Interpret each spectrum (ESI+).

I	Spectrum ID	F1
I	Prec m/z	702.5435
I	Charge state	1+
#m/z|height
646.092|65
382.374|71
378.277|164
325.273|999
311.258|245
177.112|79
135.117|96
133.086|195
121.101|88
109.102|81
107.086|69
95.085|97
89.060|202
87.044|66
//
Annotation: Ion formula C39H77NO7P+; adduct and structure open. Likely class: Glycerophospholipids. Elutes at 15.4 min. Energy setting: 30.
Assigned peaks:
- 378.277 C19H41NO4P+
- 325.273 C20H37O3+
- 311.258 C19H35O3+
- 135.117 C10H15+
- 121.101 C9H13+
- 109.102 C8H13+
- 107.086 C8H11+
- 95.085 C7H11+
- 87.044 C4H7O2+

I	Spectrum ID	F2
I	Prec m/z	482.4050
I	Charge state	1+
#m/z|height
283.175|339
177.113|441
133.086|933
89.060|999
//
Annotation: C25H56NO7+; most likely C25H52O7 as [M+NH4]+. No structure assigned. Likely class: Organooxygen compounds. Elutes at 15.5 min. Energy setting: 30.
Assigned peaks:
- 283.175 C12H27O7+
Candidates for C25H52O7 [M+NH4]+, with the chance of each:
- CCCCCCCCCCCCCOCCOCCOCCOCCOCCOCCO, p=0.28
- CCCCCCCCCCCC(C)OCCOCCOCCOCCOCCOCCO (in silico), p=0.06
- something else, p=0.66

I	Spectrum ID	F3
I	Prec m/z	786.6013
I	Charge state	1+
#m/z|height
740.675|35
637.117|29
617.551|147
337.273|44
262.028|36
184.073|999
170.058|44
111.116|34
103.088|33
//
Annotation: [M+H]+ of PC 36:2, C44H84NO8P (rule-based lipid annotation). Sum composition; the individual chains are not resolved. Elutes at 15.4 min. Energy setting: 30.
Assigned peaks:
- 617.551 C40H73O4+
- 337.273 C21H37O3+
- 184.073 C5H15NO4P+
- 170.058 C4H13NO4P+

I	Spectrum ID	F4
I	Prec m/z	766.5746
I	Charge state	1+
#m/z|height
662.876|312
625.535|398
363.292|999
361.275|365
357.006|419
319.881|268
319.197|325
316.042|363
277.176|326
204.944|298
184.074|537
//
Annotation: [M+H]+ of PC O-36:5, C44H80NO7P (rule-based lipid annotation). Elutes at 15.4 min. Energy setting: 30.
Assigned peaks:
- 363.292 C26H37N+•
- 361.275 C26H35N+•
- 184.074 C5H15NO4P+

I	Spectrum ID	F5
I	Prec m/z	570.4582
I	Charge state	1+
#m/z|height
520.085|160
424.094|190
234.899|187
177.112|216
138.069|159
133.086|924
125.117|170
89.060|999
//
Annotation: C29H64NO9+; most likely C29H60O9 as [M+NH4]+. No structure assigned. Likely class: Organooxygen compounds. Elutes at 15.4 min. Energy setting: 30.
Assigned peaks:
- 177.112 C8H17O4+
- 133.086 C6H13O3+
- 89.060 C4H9O2+
Candidates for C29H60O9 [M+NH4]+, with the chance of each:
- CCCCCCCCCCCC(C)OCCOCCOCCOCCOCCOCCOCCOCCO, p=0.26
- CCCCCCCCCCCCCOCCOCCOCCOCCOCCOCCOCCOCCO, p=0.14
- CCCCCCCCCCC(CC)OCCOCCOCCOCCOCCOCCOCCOCCO (in silico), p=0.04
- CCCCCCC(CCCCCC)OCCOCCOCCOCCOCCOCCOCCOCCO (in silico), p=0.03
- something else, p=0.53

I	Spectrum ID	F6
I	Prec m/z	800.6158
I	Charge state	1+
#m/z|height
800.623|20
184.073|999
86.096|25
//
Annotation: C45H87NO8P+; most likely C45H86NO8P as [M+H]+. No structure assigned. Likely class: Glycerophospholipids. Elutes at 15.5 min. Energy setting: 30.
Assigned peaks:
- 800.623 precursor
- 184.073 C5H15NO4P+

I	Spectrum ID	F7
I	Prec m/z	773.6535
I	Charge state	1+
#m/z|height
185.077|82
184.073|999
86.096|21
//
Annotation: [M+H]+ of SM 39:1;O2, C44H89N2O6P. Elutes at 15.4 min. Energy setting: 30.
Assigned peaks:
- 184.073 C5H15NO4P+

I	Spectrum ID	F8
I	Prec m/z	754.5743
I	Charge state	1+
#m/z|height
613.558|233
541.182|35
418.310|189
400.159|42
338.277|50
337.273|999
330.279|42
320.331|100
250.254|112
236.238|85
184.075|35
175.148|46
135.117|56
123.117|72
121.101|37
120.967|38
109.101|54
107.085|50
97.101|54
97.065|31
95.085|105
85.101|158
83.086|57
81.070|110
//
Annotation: [M+H]+ of PE O-38:4, C43H80NO7P. Elutes at 15.5 min. Energy setting: 30.
Assigned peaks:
- 337.273 C21H37O3+
- 330.279 C22H36NO+
- 320.331 C22H42N+
- 236.238 C16H30N+
- 175.148 C13H19+
- 135.117 C10H15+
- 123.117 C9H15+
- 109.101 C8H13+
- 107.085 C8H11+
- 97.101 C7H13+
- 95.085 C7H11+
- 85.101 C6H13+
- 83.086 C6H11+
- 81.070 C6H9+

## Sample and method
Sample origin: Caenorhabditis elegans
Acquired on: Thermo Orbitrap ID-X Tribrid
Study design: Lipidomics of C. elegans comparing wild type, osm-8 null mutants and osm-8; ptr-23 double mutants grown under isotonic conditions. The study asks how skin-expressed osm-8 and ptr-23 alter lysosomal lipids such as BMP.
Medium: NGM plates with OP50, 51 mM NaCl
Genotype: wild type
Method: positive mode lipidomics, C18
Time: day 1 adult
Material: whole worms (day 1 adults)
Project: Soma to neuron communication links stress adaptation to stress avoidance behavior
